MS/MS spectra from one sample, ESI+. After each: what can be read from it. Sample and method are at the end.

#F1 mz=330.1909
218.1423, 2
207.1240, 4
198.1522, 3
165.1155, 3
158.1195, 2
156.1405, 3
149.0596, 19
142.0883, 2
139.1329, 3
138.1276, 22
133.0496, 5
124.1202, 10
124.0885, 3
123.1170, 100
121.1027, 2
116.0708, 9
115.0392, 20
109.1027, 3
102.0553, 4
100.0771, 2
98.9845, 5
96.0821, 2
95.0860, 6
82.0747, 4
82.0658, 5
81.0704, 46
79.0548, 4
Likely formula C16H27NO6 ([M+H]+, ion C16H28NO6+). Likely class: Fatty Acyls. Confidence 0.96. RT = 282 s

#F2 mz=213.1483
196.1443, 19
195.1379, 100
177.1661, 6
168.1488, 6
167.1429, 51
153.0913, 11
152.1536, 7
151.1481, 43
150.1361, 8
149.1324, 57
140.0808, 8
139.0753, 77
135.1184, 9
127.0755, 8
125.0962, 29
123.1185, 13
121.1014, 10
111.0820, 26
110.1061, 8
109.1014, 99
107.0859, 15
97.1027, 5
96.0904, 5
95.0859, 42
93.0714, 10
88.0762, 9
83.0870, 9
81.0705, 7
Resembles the [M+H]+ spectrum of gamma-Undecalactone (CCCCCCCC1CCC(=O)O1, m/z 185.1536); the precursor differs by +CO. So [M+H]+ of C12H20O3. The formula is firmer than the structure. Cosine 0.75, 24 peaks. RT = 282 s

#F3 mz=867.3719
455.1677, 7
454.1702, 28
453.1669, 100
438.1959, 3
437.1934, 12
Unknown. RT = 294 s

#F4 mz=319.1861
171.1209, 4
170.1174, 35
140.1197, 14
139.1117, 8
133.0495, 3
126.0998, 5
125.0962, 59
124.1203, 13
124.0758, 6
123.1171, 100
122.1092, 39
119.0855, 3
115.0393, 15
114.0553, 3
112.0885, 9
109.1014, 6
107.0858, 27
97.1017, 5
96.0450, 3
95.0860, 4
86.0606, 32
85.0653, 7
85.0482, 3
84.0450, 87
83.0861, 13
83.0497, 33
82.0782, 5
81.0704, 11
Likely formula C14H23NO6 ([M+NH4]+, ion C14H27N2O6+). Likely class: Fatty Acyls. This ion alone may not settle the call. Confidence 0.89. RT = 296 s

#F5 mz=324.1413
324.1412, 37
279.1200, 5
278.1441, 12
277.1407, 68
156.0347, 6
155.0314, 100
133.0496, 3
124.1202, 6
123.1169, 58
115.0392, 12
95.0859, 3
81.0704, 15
Likely formula C14H23NO6 ([M+Na]+, ion C14H23NNaO6+). Likely class: Fatty Acyls. Confidence 0.97. RT = 298 s

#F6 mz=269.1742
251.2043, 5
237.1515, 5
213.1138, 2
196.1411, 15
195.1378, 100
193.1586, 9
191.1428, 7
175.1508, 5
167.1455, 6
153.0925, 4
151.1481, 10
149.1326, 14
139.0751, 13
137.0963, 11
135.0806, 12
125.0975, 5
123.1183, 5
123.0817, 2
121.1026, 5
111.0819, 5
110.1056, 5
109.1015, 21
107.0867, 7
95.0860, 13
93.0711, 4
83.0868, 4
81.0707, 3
Likely formula C15H24O4 ([M+H]+, ion C15H25O4+). Confidence 0.90. RT = 300 s

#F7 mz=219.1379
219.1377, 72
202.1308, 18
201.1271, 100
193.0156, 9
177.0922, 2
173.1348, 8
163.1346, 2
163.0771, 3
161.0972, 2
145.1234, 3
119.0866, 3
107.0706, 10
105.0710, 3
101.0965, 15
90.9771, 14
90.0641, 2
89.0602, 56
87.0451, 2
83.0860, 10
Composition C14H19O2+; not identified further. Confidence 0.99. RT = 302 s

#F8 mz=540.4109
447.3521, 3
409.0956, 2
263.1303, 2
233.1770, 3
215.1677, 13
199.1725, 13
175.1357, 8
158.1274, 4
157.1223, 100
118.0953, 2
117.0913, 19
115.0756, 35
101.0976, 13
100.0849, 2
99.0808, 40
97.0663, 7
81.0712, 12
Likely formula C27H54O9 ([M+NH4]+, ion C27H58NO9+). Likely class: Organooxygen compounds. Confidence 0.96. RT = 306 s.
Structure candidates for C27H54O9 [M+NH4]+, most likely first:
  C=CCOCC(C)OCC(C)OCC(C)OCC(C)OCC(C)OCC(C)OCC(C)OCC(C)O (in silico), p=0.20
  not listed, p=0.80

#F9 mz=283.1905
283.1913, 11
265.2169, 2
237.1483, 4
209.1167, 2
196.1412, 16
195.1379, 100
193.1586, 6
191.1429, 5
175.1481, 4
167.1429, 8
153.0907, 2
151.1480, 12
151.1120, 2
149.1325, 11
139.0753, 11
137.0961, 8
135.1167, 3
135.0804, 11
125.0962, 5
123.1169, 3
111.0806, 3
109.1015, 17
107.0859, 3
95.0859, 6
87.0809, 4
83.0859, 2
Likely formula C16H26O4 ([M+H]+, ion C16H27O4+). Confidence 0.95. RT = 310 s

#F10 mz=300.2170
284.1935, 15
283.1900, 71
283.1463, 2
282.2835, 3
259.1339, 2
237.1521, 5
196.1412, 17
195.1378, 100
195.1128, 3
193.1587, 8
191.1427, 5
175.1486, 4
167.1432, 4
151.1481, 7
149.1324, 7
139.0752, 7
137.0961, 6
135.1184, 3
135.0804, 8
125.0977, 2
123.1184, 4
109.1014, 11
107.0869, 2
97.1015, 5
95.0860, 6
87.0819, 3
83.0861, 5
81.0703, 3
Likely formula C16H26O4 ([M+NH4]+, ion C16H30NO4+). Confidence 0.97. RT = 310 s

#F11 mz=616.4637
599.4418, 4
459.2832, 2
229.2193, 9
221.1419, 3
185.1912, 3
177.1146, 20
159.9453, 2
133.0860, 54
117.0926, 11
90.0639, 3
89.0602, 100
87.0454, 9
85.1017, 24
Likely formula C30H62O11 ([M+NH4]+, ion C30H66NO11+). Likely class: Organooxygen compounds. Confidence 0.96. RT = 313 s.
Structure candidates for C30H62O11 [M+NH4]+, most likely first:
  CCCCCCCCCCOCCOCCOCCOCCOCCOCCOCCOCCOCCOCCO, p=0.46
  not listed, p=0.54

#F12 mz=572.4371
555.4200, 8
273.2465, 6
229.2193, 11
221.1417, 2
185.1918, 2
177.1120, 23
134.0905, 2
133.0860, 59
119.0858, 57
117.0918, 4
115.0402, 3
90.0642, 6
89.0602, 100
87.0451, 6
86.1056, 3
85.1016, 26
Likely formula C28H58O10 ([M+NH4]+, ion C28H62NO10+). Likely class: Organooxygen compounds. Confidence 0.94. RT = 315 s.
Structure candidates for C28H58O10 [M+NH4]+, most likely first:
  CCCCCCCCCCOCCOCCOCCOCCOCCOCCOCCOCCOCCO, p=0.53
  CC(C)CCCCCCCOCCOCCOCCOCCOCCOCCOCCOCCOCCO, p=0.04
  not listed, p=0.43

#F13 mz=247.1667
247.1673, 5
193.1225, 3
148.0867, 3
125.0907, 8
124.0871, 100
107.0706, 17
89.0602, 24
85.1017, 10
Composition C12H19N6+; not identified further. Confidence 0.99. RT = 315 s

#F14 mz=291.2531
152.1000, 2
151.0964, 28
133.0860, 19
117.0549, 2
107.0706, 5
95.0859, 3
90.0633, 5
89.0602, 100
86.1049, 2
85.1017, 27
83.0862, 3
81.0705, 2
Likely formula C16H34O4 ([M+H]+, ion C16H35O4+). Likely class: Organooxygen compounds. Confidence 0.99. RT = 317 s.
Structure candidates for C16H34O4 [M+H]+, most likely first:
  2-[2-(2-decoxyethoxy)ethoxy]ethanol, CCCCCCCCCCOCCOCCOCCO, p=0.30
  2-[2-[2-(8-methylnonoxy)ethoxy]ethoxy]ethanol, CC(C)CCCCCCCOCCOCCOCCO, p=0.16
  2-[2-[2-(7-methylnonoxy)ethoxy]ethoxy]ethanol, CCC(C)CCCCCCOCCOCCOCCO, p=0.06
  2-[2-[2-(3-methylnonoxy)ethoxy]ethoxy]ethanol, CCCCCCC(C)CCOCCOCCOCCO, p=0.06
  not listed, p=0.42

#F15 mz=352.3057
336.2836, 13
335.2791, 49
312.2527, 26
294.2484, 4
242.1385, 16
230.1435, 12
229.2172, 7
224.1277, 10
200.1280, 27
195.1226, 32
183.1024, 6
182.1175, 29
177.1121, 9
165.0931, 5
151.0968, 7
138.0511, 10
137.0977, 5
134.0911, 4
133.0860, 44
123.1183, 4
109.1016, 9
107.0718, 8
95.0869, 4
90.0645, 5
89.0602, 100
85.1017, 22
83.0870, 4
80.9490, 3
Likely formula C18H38O5 ([M+NH4]+, ion C18H42NO5+). Likely class: Organooxygen compounds. Confidence 0.92. RT = 317 s.
Structure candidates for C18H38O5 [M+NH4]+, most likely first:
  2-[2-[2-(2-decoxyethoxy)ethoxy]ethoxy]ethanol, CCCCCCCCCCOCCOCCOCCOCCO, p=0.37
  2-[2-[2-[2-(8-methylnonoxy)ethoxy]ethoxy]ethoxy]ethanol, CC(C)CCCCCCCOCCOCCOCCOCCO, p=0.05
  not listed, p=0.58

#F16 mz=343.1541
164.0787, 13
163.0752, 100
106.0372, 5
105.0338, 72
Composition C20H23O5+; not identified further. Likely class: Benzene and substituted derivatives. Confidence 1.00. RT = 321 s

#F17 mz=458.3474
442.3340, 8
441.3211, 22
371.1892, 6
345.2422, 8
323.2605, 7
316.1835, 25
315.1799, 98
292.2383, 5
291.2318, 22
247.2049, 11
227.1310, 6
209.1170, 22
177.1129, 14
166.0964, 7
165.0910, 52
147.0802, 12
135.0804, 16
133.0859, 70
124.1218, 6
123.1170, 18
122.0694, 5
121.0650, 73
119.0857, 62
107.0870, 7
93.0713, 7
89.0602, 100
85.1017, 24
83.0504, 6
Composition C25H48NO6+; not identified further. Likely class: Benzene and substituted derivatives. Confidence 1.00. RT = 329 s

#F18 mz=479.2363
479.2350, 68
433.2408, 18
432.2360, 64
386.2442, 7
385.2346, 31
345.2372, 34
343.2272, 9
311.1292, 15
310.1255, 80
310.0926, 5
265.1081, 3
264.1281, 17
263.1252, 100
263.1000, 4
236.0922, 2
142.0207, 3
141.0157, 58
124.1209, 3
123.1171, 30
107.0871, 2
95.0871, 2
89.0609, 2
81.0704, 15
Likely formula C22H36N2O8 ([M+Na]+, ion C22H36N2NaO8+). Likely class: Prenol lipids. Confidence 0.90. RT = 329 s

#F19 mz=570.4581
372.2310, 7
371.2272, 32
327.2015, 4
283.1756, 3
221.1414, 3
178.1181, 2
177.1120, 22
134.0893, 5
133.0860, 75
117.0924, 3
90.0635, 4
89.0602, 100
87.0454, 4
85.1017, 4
Likely formula C29H60O9 ([M+NH4]+, ion C29H64NO9+). Likely class: Organooxygen compounds. Confidence 0.96. RT = 337 s.
Structure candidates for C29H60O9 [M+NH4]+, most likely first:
  CCCCCCCCCCCC(C)OCCOCCOCCOCCOCCOCCOCCOCCO, p=0.26
  CCCCCCCCCCCCCOCCOCCOCCOCCOCCOCCOCCOCCO, p=0.14
  CCCCCCCCCCC(CC)OCCOCCOCCOCCOCCOCCOCCOCCO (in silico), p=0.04
  CCCCCCC(CCCCCC)OCCOCCOCCOCCOCCOCCOCCOCCO (in silico), p=0.03
  not listed, p=0.53

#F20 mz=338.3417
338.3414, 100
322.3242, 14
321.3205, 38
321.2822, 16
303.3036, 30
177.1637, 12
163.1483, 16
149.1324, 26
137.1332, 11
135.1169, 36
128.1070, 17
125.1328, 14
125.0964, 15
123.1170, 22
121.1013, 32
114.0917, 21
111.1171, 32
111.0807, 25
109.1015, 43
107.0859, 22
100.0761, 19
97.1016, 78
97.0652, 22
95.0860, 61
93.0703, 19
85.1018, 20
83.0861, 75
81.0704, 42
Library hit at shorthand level: FA 22:1 amide | C22H43NO | [M+H]+. (fatty acid amide). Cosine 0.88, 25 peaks. RT = 340 s

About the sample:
Source: Homo sapiens
Acquired on: Q Exactive
Preparation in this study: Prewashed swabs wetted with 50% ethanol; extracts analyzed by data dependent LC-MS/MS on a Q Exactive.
Sample metadata: extract: 50% ethanol swab; material: skin and surface swab
Study: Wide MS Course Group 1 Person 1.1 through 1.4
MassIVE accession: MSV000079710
